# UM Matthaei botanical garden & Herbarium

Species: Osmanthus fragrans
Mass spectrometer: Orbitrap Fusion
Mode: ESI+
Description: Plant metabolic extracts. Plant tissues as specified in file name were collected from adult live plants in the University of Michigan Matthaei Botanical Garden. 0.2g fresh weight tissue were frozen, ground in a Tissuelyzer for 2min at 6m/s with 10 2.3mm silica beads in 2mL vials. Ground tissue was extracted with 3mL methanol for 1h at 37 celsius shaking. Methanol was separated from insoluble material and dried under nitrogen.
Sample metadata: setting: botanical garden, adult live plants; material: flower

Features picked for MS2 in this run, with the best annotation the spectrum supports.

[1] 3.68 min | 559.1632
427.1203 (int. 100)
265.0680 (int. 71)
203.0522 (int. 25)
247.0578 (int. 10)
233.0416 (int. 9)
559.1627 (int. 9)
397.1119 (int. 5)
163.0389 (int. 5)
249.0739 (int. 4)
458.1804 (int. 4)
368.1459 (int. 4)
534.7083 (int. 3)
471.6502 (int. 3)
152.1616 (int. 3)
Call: C22H32NaO15+; most likely C22H32O15 as [M+Na]+. No structure assigned.
Annotated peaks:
  163.0389 = C9H7O3+
  203.0522 = C6H12NaO6+
  233.0416 = C10H10NaO5+
  247.0578 = C11H12NaO5+
  249.0739 = C11H14NaO5+
  265.0680 = C11H14NaO6+
  397.1119 = C18H21O10+ (C4H11NaO5 lost)
  427.1203 = C17H24NaO11+ (C5H8O4 lost)
  559.1627 = C22H32NaO15+ precursor
Candidates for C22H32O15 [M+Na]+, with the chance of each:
  COC(=O)C1=COC(OC2OC(CO)C(O)C(O)C2O)C2C1C=CC2(O)COC1OCC(O)C(O)C1O (in silico) 7%
  COC(=O)C1=COC(OC2OC(CO)C(O)C(O)C2O)C2C(C)CC(=O)C12OC1OCC(O)C(O)C1O (in silico) 4%
  COC(=O)C1=COC(OC2OC(CO)C(O)C(O)C2O)C2C1C(OC1OCC(O)C(O)C1O)C1OC12C (in silico) 3%
  COC(=O)C1=COC(OC2OC(CO)C(O)C(O)C2O)C2C1C=CC2(CO)OC1OCC(O)C(O)C1O (in silico) 3%
  none of these 83%

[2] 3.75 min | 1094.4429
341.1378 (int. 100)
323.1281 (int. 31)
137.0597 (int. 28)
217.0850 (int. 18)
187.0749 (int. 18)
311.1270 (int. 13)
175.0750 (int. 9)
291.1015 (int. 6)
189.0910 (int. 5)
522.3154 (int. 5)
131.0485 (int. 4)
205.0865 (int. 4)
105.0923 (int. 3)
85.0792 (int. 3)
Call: C52H72NO24+; most likely C26H34O12 as [2M+NH4]+. No structure assigned. Another ion of the same compound would help confirm this.
Annotated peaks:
  131.0485 = C9H7O+
  137.0597 = C8H9O2+
  175.0750 = C11H11O2+
  187.0749 = C12H11O2+
  189.0910 = C12H13O2+
  205.0865 = C12H13O3+
  217.0850 = C13H13O3+
  291.1015 = C19H15O3+
  311.1270 = C19H19O4+
  323.1281 = C20H19O4+
  341.1378 = C20H21O5+

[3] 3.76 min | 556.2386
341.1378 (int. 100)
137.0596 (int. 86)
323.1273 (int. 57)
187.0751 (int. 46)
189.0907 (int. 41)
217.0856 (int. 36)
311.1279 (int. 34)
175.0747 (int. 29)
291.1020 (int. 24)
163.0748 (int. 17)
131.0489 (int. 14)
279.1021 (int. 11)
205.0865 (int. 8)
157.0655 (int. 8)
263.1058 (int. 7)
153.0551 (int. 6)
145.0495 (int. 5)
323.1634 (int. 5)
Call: Level 2: C26H34O12 | [M+NH4]+ | COc1cc(C(O)C2COC(c3ccc(OC4OC(CO)C(O)C(O)C4O)c(OC)c3)C2CO)ccc1O Could also be olivil 4-O-glucopyranoside (COc1cc(CC2(O)COC(c3ccc(OC4OC(CO)C(O)C(O)C4O)c(OC)c3)C2CO)ccc1O). Belongs to Lignans, neolignans and related compounds > Lignan glycosides.
Annotated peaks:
  137.0596 = C8H9O2+
  153.0551 = C8H9O3+
  157.0655 = C11H9O+
  163.0748 = C10H11O2+
  175.0747 = C11H11O2+
  187.0751 = C12H11O2+
  189.0907 = C12H13O2+
  205.0865 = C12H13O3+
  217.0856 = C13H13O3+
  279.1021 = C18H15O3+
  291.1020 = C19H15O3+

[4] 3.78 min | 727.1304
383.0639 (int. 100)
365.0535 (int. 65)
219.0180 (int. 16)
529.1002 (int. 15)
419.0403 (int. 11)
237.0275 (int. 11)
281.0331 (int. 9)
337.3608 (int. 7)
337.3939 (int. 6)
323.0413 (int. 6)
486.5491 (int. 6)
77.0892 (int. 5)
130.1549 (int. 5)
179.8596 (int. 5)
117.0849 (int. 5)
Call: Not annotated.

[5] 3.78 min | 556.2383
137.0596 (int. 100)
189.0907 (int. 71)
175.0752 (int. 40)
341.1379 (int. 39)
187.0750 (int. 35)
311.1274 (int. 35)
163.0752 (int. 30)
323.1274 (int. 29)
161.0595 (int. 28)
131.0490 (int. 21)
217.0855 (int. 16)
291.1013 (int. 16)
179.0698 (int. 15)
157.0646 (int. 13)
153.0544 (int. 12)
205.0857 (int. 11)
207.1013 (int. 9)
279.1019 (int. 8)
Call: [M+NH4]+ of C26H34O12; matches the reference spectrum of O(c1ccc(C2OCC(C(O)c3ccc(O)c(OC)c3)C2CO)cc1OC)C1OC(CO)C(O)C(O)C1O. No standard was run, so an isomer is possible. Belongs to Lignans, neolignans and related compounds > Lignan glycosides.
Annotated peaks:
  137.0596 = C8H9O2+
  153.0544 = C8H9O3+
  157.0646 = C11H9O+
  163.0752 = C10H11O2+
  175.0752 = C11H11O2+
  187.0750 = C12H11O2+
  189.0907 = C12H13O2+
  205.0857 = C12H13O3+
  207.1013 = C12H15O3+
  217.0855 = C13H13O3+
  279.1019 = C18H15O3+
  291.1013 = C19H15O3+

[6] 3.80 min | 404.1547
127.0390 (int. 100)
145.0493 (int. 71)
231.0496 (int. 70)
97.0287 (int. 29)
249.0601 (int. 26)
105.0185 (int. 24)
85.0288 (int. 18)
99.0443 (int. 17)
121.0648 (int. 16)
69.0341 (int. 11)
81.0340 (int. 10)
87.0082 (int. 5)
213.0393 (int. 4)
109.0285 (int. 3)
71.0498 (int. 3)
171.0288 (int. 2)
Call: C17H26NO10+; most likely C17H22O10 as [M+NH4]+. No structure assigned.
Annotated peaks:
  69.0341 = C4H5O+
  81.0340 = C5H5O+
  85.0288 = C4H5O2+
  87.0082 = C3H3O3+
  97.0287 = C5H5O2+
  99.0443 = C5H7O2+
  105.0185 = C3H5O4+
  121.0648 = C8H9O+
  127.0390 = C6H7O3+
  145.0493 = C6H9O4+
  231.0496 = C9H11O7+ (C8H15NO3 lost)
  249.0601 = C9H13O8+ (C8H13NO2 lost)
Candidates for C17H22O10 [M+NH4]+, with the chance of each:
  O=C(O)CC(=O)OCC1OC(OCCc2ccc(O)cc2)C(O)C(O)C1O 15%
  O=C(O)CC(=O)OCC1OC(Oc2ccc(CCO)cc2)C(O)C(O)C1O (in silico) 5%
  none of these 80%

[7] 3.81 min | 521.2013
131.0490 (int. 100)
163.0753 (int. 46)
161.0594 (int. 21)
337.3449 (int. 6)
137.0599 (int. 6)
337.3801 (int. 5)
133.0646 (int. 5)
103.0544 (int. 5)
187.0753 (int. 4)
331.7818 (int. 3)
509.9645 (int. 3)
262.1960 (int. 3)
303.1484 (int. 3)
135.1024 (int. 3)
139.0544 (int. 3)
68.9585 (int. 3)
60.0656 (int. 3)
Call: Composition C26H33O11+; not identified further.
Annotated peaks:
  103.0544 = C8H7+
  131.0490 = C9H7O+
  133.0646 = C9H9O+
  137.0599 = C8H9O2+
  161.0594 = C10H9O2+
  163.0753 = C10H11O2+

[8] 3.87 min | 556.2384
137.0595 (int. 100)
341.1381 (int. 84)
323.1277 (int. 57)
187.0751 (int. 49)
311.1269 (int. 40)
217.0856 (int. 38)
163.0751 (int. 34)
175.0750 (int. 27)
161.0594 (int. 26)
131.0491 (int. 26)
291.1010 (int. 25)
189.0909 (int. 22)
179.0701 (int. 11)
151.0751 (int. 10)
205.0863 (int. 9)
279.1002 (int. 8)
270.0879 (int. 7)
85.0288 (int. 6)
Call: [M+NH4]+ of C26H34O12: COc1cc(C(O)C2COC(c3ccc(OC4OC(CO)C(O)C(O)C4O)c(OC)c3)C2CO)ccc1O, or an isomer much like it.
Annotated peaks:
  85.0288 = C4H5O2+
  131.0491 = C9H7O+
  137.0595 = C8H9O2+
  151.0751 = C9H11O2+
  161.0594 = C10H9O2+
  163.0751 = C10H11O2+
  175.0750 = C11H11O2+
  179.0701 = C10H11O3+
  187.0751 = C12H11O2+
  189.0909 = C12H13O2+
  205.0863 = C12H13O3+
  217.0856 = C13H13O3+
  291.1010 = C19H15O3+
Candidates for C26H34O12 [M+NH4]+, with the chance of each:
  olivil 4-O-glucopyranoside, COc1cc(CC2(O)COC(c3ccc(OC4OC(CO)C(O)C(O)C4O)c(OC)c3)C2CO)ccc1O 8%
  COc1cc(C(O)C2COC(c3ccc(OC4OC(CO)C(O)C(O)C4O)c(OC)c3)C2CO)ccc1O 8%
  Olivil 4'-O-glucoside, COc1cc(C2OCC(O)(Cc3ccc(OC4OC(CO)C(O)C(O)C4O)c(OC)c3)C2CO)ccc1O 6%
  COc1cc2c(cc1O)CC(O)(CO)C(CO)C2c1ccc(OC2OC(CO)C(O)C(O)C2O)c(OC)c1 5%
  Tanegoside (Not validated), COc1cc(C2OCC(C(OC3OC(CO)C(O)C(O)C3O)c3ccc(O)c(OC)c3)C2CO)ccc1O 4%
  none of these 69%

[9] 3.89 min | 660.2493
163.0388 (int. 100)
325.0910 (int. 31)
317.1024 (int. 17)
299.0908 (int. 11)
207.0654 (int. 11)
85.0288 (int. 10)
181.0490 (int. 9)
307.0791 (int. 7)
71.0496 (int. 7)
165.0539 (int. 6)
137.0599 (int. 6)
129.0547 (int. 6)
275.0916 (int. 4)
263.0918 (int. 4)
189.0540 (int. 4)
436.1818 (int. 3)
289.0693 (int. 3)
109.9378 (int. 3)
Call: C29H42NO16+; most likely C29H38O16 as [M+NH4]+. No structure assigned.
Annotated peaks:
  71.0496 = C4H7O+
  85.0288 = C4H5O2+
  129.0547 = C6H9O3+
  137.0599 = C8H9O2+
  163.0388 = C9H7O3+
  165.0539 = C9H9O3+
  181.0490 = C9H9O4+
  207.0654 = C11H11O4+
  275.0916 = C15H15O5+
  299.0908 = C17H15O5+
  317.1024 = C17H17O6+
  325.0910 = C15H17O8+

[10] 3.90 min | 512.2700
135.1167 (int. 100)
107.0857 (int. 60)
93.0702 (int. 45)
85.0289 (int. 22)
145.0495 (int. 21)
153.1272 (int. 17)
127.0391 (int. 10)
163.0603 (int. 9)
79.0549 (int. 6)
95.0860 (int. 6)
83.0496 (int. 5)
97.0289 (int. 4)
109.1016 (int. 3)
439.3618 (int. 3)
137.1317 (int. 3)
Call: C22H42NO12+; most likely C22H38O12 as [M+NH4]+. No structure assigned. Class: Prenol lipids.
Annotated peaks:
  79.0549 = C6H7+
  83.0496 = C5H7O+
  85.0289 = C4H5O2+
  93.0702 = C7H9+
  95.0860 = C7H11+
  107.0857 = C8H11+
  127.0391 = C6H7O3+
  135.1167 = C10H15+
  145.0495 = C6H9O4+
  153.1272 = C10H17O+
  163.0603 = C6H11O5+

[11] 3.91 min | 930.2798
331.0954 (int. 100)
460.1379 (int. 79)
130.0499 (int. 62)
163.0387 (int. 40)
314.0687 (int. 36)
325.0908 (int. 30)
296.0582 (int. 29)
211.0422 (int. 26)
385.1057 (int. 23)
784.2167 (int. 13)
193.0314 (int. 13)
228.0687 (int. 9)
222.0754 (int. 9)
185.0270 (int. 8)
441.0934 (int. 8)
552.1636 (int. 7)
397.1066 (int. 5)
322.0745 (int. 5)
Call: Unassigned.

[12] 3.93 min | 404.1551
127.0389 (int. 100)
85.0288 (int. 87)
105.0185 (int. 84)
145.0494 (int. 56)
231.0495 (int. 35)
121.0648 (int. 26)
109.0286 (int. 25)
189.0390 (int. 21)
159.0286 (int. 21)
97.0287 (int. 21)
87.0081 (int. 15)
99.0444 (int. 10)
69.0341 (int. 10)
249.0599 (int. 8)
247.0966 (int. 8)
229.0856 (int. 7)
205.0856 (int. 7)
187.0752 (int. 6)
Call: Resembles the [M+NH4]+ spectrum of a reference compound (Cc1cc(OC2OC(COC(=O)CC(=O)O)C(O)C(O)C2O)c(C(C)C)cc1O, m/z 432.1864); the precursor differs by -C2H4. Likely C17H22O10, observed as [M+NH4]+. The link is tentative.
Annotated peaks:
  69.0341 = C4H5O+
  85.0288 = C4H5O2+
  87.0081 = C3H3O3+
  97.0287 = C5H5O2+
  99.0444 = C5H7O2+
  105.0185 = C3H5O4+
  109.0286 = C6H5O2+
  121.0648 = C8H9O+
  127.0389 = C6H7O3+
  145.0494 = C6H9O4+
  159.0286 = C6H7O5+
  189.0390 = C7H9O6+
  231.0495 = C9H11O7+ (C8H15NO3 lost)

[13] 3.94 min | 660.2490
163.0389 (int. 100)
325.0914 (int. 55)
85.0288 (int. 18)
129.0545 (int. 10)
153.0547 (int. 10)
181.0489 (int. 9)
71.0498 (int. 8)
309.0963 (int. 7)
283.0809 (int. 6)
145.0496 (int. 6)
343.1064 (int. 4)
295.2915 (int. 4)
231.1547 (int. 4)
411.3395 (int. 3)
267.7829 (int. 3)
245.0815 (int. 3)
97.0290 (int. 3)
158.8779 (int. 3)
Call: C29H42NO16+; most likely C29H38O16 as [M+NH4]+. No structure assigned.
Annotated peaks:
  71.0498 = C4H7O+
  85.0288 = C4H5O2+
  129.0545 = C6H9O3+
  145.0496 = C6H9O4+
  153.0547 = C8H9O3+
  163.0389 = C9H7O3+
  181.0489 = C9H9O4+
  283.0809 = C13H15O7+
  309.0963 = C15H17O7+
  325.0914 = C15H17O8+

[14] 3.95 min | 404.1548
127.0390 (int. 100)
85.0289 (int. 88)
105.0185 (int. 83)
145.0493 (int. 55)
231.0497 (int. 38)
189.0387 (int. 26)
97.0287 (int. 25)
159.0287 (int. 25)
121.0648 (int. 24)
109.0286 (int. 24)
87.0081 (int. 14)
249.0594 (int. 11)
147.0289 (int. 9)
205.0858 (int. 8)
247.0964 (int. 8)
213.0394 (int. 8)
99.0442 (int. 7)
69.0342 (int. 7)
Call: C17H26NO10+; most likely C17H22O10 as [M+NH4]+. No structure assigned.
Annotated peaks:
  69.0342 = C4H5O+
  85.0289 = C4H5O2+
  87.0081 = C3H3O3+
  97.0287 = C5H5O2+
  99.0442 = C5H7O2+
  105.0185 = C3H5O4+
  109.0286 = C6H5O2+
  121.0648 = C8H9O+
  127.0390 = C6H7O3+
  145.0493 = C6H9O4+
  147.0289 = C5H7O5+
  159.0287 = C6H7O5+
  189.0387 = C7H9O6+
  205.0858 = C12H13O3+ (C5H13NO7 lost)
  213.0394 = C9H9O6+ (C8H17NO4 lost)
  231.0497 = C9H11O7+ (C8H15NO3 lost)
  247.0964 = C14H15O4+ (C3H11NO6 lost)
  249.0594 = C9H13O8+ (C8H13NO2 lost)
Candidates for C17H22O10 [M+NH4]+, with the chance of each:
  O=C(O)CC(=O)OCC1OC(OCCc2ccc(O)cc2)C(O)C(O)C1O 15%
  O=C(O)CC(=O)OCC1OC(Oc2ccc(CCO)cc2)C(O)C(O)C1O (in silico) 5%
  none of these 80%

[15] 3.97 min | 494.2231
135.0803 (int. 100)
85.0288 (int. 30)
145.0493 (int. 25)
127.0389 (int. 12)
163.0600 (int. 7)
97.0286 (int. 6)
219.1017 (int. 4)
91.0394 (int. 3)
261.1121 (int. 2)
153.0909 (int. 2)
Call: Level 3: related to the [M+NH4]+ ion of Benzyl gentiobioside, OCC1OC(OCC2OC(OCc3ccccc3)C(O)C(O)C2O)C(O)C(O)C1O, with +C2H4O (+44.0262 Da). Likely C21H32O12, observed as [M+NH4]+. The link is tentative.
Annotated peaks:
  85.0288 = C4H5O2+
  97.0286 = C5H5O2+
  127.0389 = C6H7O3+
  135.0803 = C9H11O+
  145.0493 = C6H9O4+
  163.0600 = C6H11O5+
  219.1017 = C13H15O3+
  261.1121 = C15H17O4+

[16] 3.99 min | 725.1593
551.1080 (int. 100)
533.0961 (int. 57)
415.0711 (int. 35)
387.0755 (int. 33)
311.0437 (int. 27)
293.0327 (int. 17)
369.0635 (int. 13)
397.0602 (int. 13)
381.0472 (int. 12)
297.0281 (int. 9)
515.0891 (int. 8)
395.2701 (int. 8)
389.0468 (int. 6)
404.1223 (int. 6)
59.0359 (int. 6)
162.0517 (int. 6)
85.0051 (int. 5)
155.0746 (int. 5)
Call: Not annotated.

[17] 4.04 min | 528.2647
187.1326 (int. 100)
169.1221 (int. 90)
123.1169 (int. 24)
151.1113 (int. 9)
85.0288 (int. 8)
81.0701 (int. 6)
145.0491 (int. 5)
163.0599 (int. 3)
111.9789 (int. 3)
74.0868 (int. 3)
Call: C22H42NO13+; most likely C22H38O13 as [M+NH4]+. No structure assigned.
Annotated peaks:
  81.0701 = C6H9+
  85.0288 = C4H5O2+
  123.1169 = C9H15+
  145.0491 = C6H9O4+
  151.1113 = C10H15O+
  169.1221 = C10H17O2+
  187.1326 = C10H19O3+

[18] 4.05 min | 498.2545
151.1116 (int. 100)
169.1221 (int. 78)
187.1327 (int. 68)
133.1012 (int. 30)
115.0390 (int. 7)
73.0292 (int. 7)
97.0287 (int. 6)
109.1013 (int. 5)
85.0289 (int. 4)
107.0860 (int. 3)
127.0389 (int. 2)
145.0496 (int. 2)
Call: C21H40NO12+; most likely C21H36O12 as [M+NH4]+. No structure assigned.
Annotated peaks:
  73.0292 = C3H5O2+
  97.0287 = C5H5O2+
  109.1013 = C8H13+
  115.0390 = C5H7O3+
  133.1012 = C10H13+
  151.1116 = C10H15O+
  169.1221 = C10H17O2+
  187.1327 = C10H19O3+

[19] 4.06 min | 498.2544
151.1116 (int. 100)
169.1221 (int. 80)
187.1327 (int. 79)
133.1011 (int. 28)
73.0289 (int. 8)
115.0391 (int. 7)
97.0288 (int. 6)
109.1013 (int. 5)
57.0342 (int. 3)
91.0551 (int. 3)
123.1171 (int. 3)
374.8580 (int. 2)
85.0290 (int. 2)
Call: C21H40NO12+; most likely C21H36O12 as [M+NH4]+. No structure assigned.
Annotated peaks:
  73.0289 = C3H5O2+
  97.0288 = C5H5O2+
  109.1013 = C8H13+
  115.0391 = C5H7O3+
  133.1011 = C10H13+
  151.1116 = C10H15O+
  169.1221 = C10H17O2+
  187.1327 = C10H19O3+

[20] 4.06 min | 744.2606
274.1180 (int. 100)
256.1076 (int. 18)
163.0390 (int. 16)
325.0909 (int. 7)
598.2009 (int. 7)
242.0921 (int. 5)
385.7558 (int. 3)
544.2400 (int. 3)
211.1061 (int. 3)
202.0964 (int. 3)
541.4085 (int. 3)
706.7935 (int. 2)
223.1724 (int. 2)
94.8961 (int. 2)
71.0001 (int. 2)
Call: Unassigned.

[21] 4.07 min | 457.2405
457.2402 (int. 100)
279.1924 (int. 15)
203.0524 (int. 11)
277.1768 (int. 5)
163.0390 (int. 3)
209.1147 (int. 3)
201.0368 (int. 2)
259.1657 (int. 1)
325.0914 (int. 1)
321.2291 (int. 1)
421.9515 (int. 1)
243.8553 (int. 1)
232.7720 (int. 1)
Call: C21H38NaO9+; most likely C21H38O9 as [M+Na]+. No structure assigned.
Annotated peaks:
  163.0390 = C9H7O3+
  201.0368 = C6H10NaO6+
  203.0524 = C6H12NaO6+
  209.1147 = C10H18NaO3+
  259.1657 = C15H24NaO2+ (C6H14O7 lost)
  277.1768 = C15H26NaO3+ (C6H12O6 lost)
  279.1924 = C15H28NaO3+ (C6H10O6 lost)
  457.2402 = C21H38NaO9+ precursor

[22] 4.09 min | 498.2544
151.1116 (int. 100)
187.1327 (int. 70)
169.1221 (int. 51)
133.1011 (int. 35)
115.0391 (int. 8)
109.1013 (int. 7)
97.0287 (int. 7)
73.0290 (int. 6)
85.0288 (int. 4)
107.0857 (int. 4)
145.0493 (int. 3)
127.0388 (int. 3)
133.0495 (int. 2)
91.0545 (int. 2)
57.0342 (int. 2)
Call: C21H40NO12+; most likely C21H36O12 as [M+NH4]+. No structure assigned.
Annotated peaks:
  73.0290 = C3H5O2+
  97.0287 = C5H5O2+
  109.1013 = C8H13+
  115.0391 = C5H7O3+
  133.1011 = C10H13+
  151.1116 = C10H15O+
  169.1221 = C10H17O2+
  187.1327 = C10H19O3+

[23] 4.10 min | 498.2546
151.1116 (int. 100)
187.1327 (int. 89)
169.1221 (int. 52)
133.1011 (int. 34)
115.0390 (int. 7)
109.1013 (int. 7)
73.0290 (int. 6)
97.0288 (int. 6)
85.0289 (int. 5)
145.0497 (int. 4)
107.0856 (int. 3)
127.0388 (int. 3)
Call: C21H40NO12+; most likely C21H36O12 as [M+NH4]+. No structure assigned.
Annotated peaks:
  73.0290 = C3H5O2+
  85.0289 = C4H5O2+
  97.0288 = C5H5O2+
  109.1013 = C8H13+
  115.0390 = C5H7O3+
  133.1011 = C10H13+
  151.1116 = C10H15O+
  169.1221 = C10H17O2+
  187.1327 = C10H19O3+

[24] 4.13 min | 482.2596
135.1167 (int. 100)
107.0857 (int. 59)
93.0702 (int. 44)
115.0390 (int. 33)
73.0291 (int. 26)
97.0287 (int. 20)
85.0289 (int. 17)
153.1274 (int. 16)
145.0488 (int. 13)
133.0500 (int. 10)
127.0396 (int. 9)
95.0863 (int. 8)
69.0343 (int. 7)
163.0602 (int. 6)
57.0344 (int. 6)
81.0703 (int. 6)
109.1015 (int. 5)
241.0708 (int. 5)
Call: C21H40NO11+; most likely C21H36O11 as [M+NH4]+. No structure assigned. Class: Prenol lipids.
Annotated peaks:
  57.0344 = C3H5O+
  69.0343 = C4H5O+
  73.0291 = C3H5O2+
  81.0703 = C6H9+
  85.0289 = C4H5O2+
  93.0702 = C7H9+
  95.0863 = C7H11+
  97.0287 = C5H5O2+
  107.0857 = C8H11+
  109.1015 = C8H13+
  115.0390 = C5H7O3+
  127.0396 = C6H7O3+
  133.0500 = C5H9O4+
  135.1167 = C10H15+
  145.0488 = C6H9O4+
  153.1274 = C10H17O+
  163.0602 = C6H11O5+
  241.0708 = C11H13O6+

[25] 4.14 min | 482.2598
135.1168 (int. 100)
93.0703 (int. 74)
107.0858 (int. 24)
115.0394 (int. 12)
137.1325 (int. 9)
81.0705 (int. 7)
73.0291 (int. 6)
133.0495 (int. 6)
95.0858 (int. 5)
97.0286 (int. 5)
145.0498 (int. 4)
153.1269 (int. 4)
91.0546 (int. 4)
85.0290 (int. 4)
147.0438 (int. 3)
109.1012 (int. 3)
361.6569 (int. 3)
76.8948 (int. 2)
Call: C21H40NO11+; most likely C21H36O11 as [M+NH4]+. No structure assigned.
Annotated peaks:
  73.0291 = C3H5O2+
  81.0705 = C6H9+
  93.0703 = C7H9+
  95.0858 = C7H11+
  97.0286 = C5H5O2+
  107.0858 = C8H11+
  115.0394 = C5H7O3+
  133.0495 = C5H9O4+
  135.1168 = C10H15+
  137.1325 = C10H17+
  145.0498 = C6H9O4+

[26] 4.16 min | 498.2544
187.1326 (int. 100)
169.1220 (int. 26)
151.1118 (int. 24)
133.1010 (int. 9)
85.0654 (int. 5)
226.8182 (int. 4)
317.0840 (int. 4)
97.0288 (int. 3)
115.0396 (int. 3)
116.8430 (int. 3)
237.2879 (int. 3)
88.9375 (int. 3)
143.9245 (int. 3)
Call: C21H40NO12+; most likely C21H36O12 as [M+NH4]+. No structure assigned.
Annotated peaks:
  85.0654 = C5H9O+
  133.1010 = C10H13+
  151.1118 = C10H15O+
  169.1220 = C10H17O2+
  187.1326 = C10H19O3+

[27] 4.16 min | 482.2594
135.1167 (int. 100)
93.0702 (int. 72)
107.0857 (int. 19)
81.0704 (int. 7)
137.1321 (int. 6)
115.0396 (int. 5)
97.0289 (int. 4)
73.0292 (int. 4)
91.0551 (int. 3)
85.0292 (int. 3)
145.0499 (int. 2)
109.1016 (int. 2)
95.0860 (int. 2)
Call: C21H40NO11+; most likely C21H36O11 as [M+NH4]+. No structure assigned.
Annotated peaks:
  81.0704 = C6H9+
  93.0702 = C7H9+
  97.0289 = C5H5O2+
  107.0857 = C8H11+
  115.0396 = C5H7O3+
  135.1167 = C10H15+
  137.1321 = C10H17+

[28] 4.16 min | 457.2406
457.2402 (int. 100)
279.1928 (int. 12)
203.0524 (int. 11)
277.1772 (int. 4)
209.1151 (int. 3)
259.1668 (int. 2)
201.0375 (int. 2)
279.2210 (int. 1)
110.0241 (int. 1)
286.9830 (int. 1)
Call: C21H38NaO9+; most likely C21H38O9 as [M+Na]+. No structure assigned.
Annotated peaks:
  201.0375 = C6H10NaO6+
  203.0524 = C6H12NaO6+
  209.1151 = C10H18NaO3+
  259.1668 = C15H24NaO2+ (C6H14O7 lost)
  277.1772 = C15H26NaO3+ (C6H12O6 lost)
  279.1928 = C15H28NaO3+ (C6H10O6 lost)
  457.2402 = C21H38NaO9+ precursor

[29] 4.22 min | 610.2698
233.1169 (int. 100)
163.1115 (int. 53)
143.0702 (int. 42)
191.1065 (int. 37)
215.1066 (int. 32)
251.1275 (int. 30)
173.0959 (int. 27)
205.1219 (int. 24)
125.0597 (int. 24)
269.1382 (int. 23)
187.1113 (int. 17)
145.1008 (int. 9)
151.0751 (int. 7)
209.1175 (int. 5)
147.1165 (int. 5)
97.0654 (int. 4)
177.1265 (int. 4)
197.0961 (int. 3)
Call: C26H44NO15+; most likely C26H40O15 as [M+NH4]+. No structure assigned.
Annotated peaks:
  97.0654 = C6H9O+
  125.0597 = C7H9O2+
  143.0702 = C7H11O3+
  145.1008 = C11H13+
  147.1165 = C11H15+
  151.0751 = C9H11O2+
  163.1115 = C11H15O+
  173.0959 = C12H13O+
  187.1113 = C13H15O+
  191.1065 = C12H15O2+
  205.1219 = C13H17O2+
  209.1175 = C12H17O3+
  215.1066 = C14H15O2+
  233.1169 = C14H17O3+
  251.1275 = C14H19O4+
  269.1382 = C14H21O5+
